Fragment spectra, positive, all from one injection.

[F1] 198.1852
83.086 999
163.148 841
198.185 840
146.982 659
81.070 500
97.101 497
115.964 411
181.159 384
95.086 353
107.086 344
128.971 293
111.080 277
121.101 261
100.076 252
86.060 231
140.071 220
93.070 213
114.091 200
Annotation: Composition C12H24NO+; not identified further. RT 10.0 min.
Assigned peaks: 198.185 C12H24NO+ (precursor) | 181.159 C12H21O+ (NH3 lost) | 163.148 C12H19+ (H2O + NH3 lost) | 121.101 C9H13+ (C3H11NO lost) | 114.091 C6H12NO+ (C6H12 lost) | 111.080 C7H11O+ (C5H13N lost) | 107.086 C8H11+ (C4H13NO lost) | 100.076 C5H10NO+ (C7H14 lost) | 97.101 C7H13+ (C5H11NO lost) | 95.086 C7H11+ (C5H13NO lost) | 93.070 C7H9+ (C5H15NO lost) | 86.060 C4H8NO+ (C8H16 lost) | 83.086 C6H11+ (C6H13NO lost) | 81.070 C6H9+ (C6H15NO lost)

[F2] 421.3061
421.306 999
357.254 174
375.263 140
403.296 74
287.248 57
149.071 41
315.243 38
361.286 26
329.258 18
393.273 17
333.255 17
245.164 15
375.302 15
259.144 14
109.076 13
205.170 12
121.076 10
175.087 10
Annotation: Likely formula C24H40N2O4 ([M+H]+, ion C24H41N2O4+). RT 10.0 min.
Assigned peaks: 421.306 C24H41N2O4+ (precursor) | 403.296 C24H39N2O3+ (H2O lost) | 393.273 C22H37N2O4+ (C2H4 lost) | 375.302 C23H39N2O2+ (CH2O2 lost) | 375.263 C22H35N2O3+ (C2H6O lost) | 361.286 C22H37N2O2+ (C2H4O2 lost) | 357.254 C22H33N2O2+ (C2H8O2 lost) | 333.255 C20H33N2O2+ (C4H8O2 lost) | 329.258 C21H33N2O+ (C3H8O3 lost) | 315.243 C20H31N2O+ (C4H10O3 lost) | 287.248 C19H31N2+ (C5H10O4 lost) | 245.164 C15H21N2O+ (C9H20O3 lost) | 205.170 C13H21N2+ | 175.087 C10H11N2O+ | 149.071 C8H9N2O+ | 121.076 C7H9N2+ | 109.076 C6H9N2+

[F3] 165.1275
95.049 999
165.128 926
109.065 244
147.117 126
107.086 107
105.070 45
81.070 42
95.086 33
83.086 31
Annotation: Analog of Cashmeran (CC1C(C)(C)C2=C(C(=O)CCC2)C1(C)C); mass difference -42.0470, -C3H6. 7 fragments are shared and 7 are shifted. Likely C11H16O, observed as [M+H]+. RT 10.1 min.
Assigned peaks: 165.128 C11H17O+ (precursor) | 147.117 C11H15+ (H2O lost) | 109.065 C7H9O+ (C4H8 lost) | 107.086 C8H11+ (C3H6O lost) | 105.070 C8H9+ (C3H8O lost) | 95.086 C7H11+ (C4H6O lost) | 95.049 C6H7O+ (C5H10 lost) | 81.070 C6H9+ (C5H8O lost)

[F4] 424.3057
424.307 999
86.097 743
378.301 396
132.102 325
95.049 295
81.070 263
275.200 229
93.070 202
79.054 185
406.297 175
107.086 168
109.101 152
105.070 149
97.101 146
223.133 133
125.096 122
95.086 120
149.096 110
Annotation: Level 3: related to FA 14:3 amide of leucine, with +C4H8O2 (+88.0524 Da). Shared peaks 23, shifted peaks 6. Ion C24H42NO5+, neutral C24H41NO5. The scaffold is a hypothesis. RT 10.1 min.
Assigned peaks: 424.307 C24H42NO5+ (precursor) | 378.301 C23H40NO3+ (CH2O2 lost) | 275.200 C18H27O2+ (C6H15NO3 lost) | 223.133 C13H19O3+ | 149.096 C10H13O+ | 132.102 C6H14NO2+ | 109.101 C8H13+ | 107.086 C8H11+ | 105.070 C8H9+ | 95.086 C7H11+ | 95.049 C6H7O+ | 93.070 C7H9+ | 86.097 C5H12N+ | 81.070 C6H9+ | 79.054 C6H7+

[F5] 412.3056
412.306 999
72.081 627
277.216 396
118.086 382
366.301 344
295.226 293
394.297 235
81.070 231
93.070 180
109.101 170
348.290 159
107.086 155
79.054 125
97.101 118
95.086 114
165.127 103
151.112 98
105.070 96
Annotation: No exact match. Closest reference: FA 14:2 amide of valine ([M+H]+ 324.2533), shifted by +88.0524 (+C4H8O2). 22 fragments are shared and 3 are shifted. Likely C23H41NO5, observed as [M+H]+. The link is tentative. RT 10.2 min.
Assigned peaks: 412.306 C23H42NO5+ (precursor) | 394.297 C23H40NO4+ (H2O lost) | 366.301 C22H40NO3+ (CH2O2 lost) | 295.226 C18H31O3+ (C5H11NO2 lost) | 277.216 C18H29O2+ (C5H13NO3 lost) | 118.086 C5H12NO2+ | 109.101 C8H13+ | 107.086 C8H11+ | 105.070 C8H9+ | 97.101 C7H13+ | 95.086 C7H11+ | 93.070 C7H9+ | 81.070 C6H9+ | 79.054 C6H7+ | 72.081 C4H10N+

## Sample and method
Organism: Solanum lycopersicum
Acquired on: Q Exactive
Sample: time: 1 days post planting; material: Seedling; extract: methanol-water (1:1); method: Scherzo column, positive ESI, Q Exactive
Title: Tomato Endophyte Positive Mode
